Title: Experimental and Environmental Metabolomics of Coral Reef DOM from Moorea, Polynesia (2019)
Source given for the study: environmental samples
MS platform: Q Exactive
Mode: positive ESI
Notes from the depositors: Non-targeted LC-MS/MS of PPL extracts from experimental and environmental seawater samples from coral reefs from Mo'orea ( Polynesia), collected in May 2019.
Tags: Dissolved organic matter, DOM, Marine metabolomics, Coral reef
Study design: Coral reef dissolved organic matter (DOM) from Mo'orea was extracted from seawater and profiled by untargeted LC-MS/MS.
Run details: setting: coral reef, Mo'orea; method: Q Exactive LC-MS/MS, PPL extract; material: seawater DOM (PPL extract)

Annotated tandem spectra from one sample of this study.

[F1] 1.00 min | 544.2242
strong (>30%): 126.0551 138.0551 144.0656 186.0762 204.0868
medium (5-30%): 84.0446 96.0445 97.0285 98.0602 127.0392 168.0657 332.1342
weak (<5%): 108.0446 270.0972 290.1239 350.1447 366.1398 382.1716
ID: Ion formula C21H38NO15+; adduct and structure open.

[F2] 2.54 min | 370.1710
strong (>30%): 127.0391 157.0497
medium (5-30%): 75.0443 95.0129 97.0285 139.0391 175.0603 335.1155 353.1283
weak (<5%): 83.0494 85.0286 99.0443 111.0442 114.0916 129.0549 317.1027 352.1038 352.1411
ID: Peaks explained: 157.0497 C7H9O4+, 127.0391 C6H7O3+. C14H28NO10+; most likely C14H24O10 as [M+NH4]+. No structure assigned.

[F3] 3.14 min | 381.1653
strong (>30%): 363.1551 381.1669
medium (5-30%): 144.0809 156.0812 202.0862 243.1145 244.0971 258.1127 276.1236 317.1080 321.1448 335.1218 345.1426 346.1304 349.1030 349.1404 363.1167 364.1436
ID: Fragment formulas: 363.1551 C18H23N2O6+, 156.0812 C11H10N+. C18H25N2O7+; most likely C18H24N2O7 as [M+H]+. No structure assigned.

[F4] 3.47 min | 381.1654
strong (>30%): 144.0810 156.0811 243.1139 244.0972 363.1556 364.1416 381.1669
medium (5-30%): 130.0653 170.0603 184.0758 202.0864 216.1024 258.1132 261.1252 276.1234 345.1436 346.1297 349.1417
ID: C18H25N2O7+; most likely C18H24N2O7 as [M+H]+. No structure assigned.

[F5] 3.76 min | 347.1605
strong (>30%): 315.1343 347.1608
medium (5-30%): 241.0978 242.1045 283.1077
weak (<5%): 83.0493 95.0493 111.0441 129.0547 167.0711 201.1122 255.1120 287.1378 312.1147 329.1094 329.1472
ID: C18H23N2O5+; most likely C18H22N2O5 as [M+H]+. No structure assigned.

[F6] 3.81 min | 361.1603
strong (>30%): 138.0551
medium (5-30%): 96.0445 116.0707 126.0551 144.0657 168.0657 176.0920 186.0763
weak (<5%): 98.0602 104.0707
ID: Assigned ions: 144.0657 C6H10NO3+, 138.0551 C7H8NO2+. Ion formula probably C15H25N2O8+.
Structure candidates, most likely first: COC(=O)C(C)NC(=O)C(C)OC1C(O)C2COC(O2)C1NC(C)=O as [M+H]+ (in silico): 9%; COC(=O)C(C)NC(=O)C(C)OC1C(O)C(CO)OC(O)C1NC(C)=O as [M+H-H2O]+ (in silico): 4%; not listed: 87%

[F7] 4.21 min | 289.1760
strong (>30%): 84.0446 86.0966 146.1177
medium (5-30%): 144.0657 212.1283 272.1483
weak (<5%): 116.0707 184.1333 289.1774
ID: C13H25N2O5+; most likely C13H24N2O5 as [M+H]+. No structure assigned.
Structure candidates for C13H24N2O5 [M+H]+, most likely first: COC(=O)C(N)CCC(=O)NC(CC(C)C)C(=O)OC (in silico): 13%; not listed: 87%

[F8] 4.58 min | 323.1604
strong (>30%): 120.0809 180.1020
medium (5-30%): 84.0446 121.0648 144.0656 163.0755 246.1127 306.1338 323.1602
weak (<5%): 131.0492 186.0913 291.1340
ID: Peaks explained: 180.1020 C10H14NO2+, 120.0809 C8H10N+. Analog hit: 3-hydroxypentanoyl phenylalanine | CCC(O)CC(=O)NC(Cc1ccccc1)C(=O)O | [M+H]+ | delta +57.0215 | +C2H3NO. Ion C16H23N2O5+, neutral C16H22N2O5. Treat the relationship as a lead only.

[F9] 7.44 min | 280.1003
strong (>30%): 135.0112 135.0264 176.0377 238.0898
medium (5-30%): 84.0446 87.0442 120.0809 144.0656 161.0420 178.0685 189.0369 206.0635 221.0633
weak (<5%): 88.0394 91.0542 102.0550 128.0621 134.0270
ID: Assigned ions: 176.0377 C6H10NO3S+, 135.0264 C8H7S+. C14H18NO3S+; most likely C14H17NO3S as [M+H]+. No structure assigned.

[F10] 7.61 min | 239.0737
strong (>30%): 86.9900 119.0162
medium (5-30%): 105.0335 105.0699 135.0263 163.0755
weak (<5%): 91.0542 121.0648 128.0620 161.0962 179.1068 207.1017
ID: Ion formula probably C12H15O3S+.

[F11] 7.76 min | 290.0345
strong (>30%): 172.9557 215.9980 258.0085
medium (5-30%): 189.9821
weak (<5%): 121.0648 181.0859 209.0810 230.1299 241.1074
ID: C12H14Cl2NO3+; most likely C12H13Cl2NO3 as [M+H]+. No structure assigned. Class: Benzene and substituted derivatives.
Structure candidates for C12H13Cl2NO3 [M+H]+, most likely first: methyl 3-[(2,4-dichlorobenzoyl)amino]butanoate, COC(=O)CC(C)NC(=O)c1ccc(Cl)cc1Cl: 11%; methyl 3-[(2,6-dichlorobenzoyl)amino]butanoate, COC(=O)CC(C)NC(=O)c1c(Cl)cccc1Cl: 9%; not listed: 80%

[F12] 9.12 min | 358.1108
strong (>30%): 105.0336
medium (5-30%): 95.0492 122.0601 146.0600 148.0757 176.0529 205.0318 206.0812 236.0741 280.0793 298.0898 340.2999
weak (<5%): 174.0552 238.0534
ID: Fragment formulas: 176.0529 C10H10NS+, 148.0757 C9H10NO+, 105.0336 C7H5O+. C19H20NO4S+; most likely C19H19NO4S as [M+H]+. No structure assigned.
Structure candidates for C19H19NO4S [M+H]+, most likely first: COC(=O)C(CSCC(=O)c1ccccc1)NC(=O)c1ccccc1 (in silico): 10%; not listed: 90%

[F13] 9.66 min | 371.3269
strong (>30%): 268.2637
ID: Ion formula C21H43N2O3+; adduct and structure open.

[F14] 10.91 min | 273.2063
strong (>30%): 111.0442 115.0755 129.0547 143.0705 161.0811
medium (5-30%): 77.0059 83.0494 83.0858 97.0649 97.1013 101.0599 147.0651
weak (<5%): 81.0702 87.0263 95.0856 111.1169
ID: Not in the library, but it fragments like dibutyladipate (CCCCOC(=O)CCCCC(=O)OCCCC) offset by +14.0157 = +CH2. That gives C15H28O4 ([M+H]+). Most simply one more CH2 (methylated form or homolog), position undetermined. The link is tentative.

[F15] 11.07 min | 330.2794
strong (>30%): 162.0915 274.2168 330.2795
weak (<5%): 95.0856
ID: Main product ions: 274.2168 C18H28NO+, 162.0915 C10H12NO+, 95.0856 C7H11+. Ion formula C22H36NO+; adduct and structure open.

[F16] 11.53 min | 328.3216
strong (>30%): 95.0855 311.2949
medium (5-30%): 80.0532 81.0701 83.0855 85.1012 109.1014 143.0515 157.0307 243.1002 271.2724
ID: Fragment formulas: 311.2949 C20H39O2+, 95.0855 C7H11+. Ion formula C20H42NO2+; adduct and structure open. Class: Organonitrogen compounds.
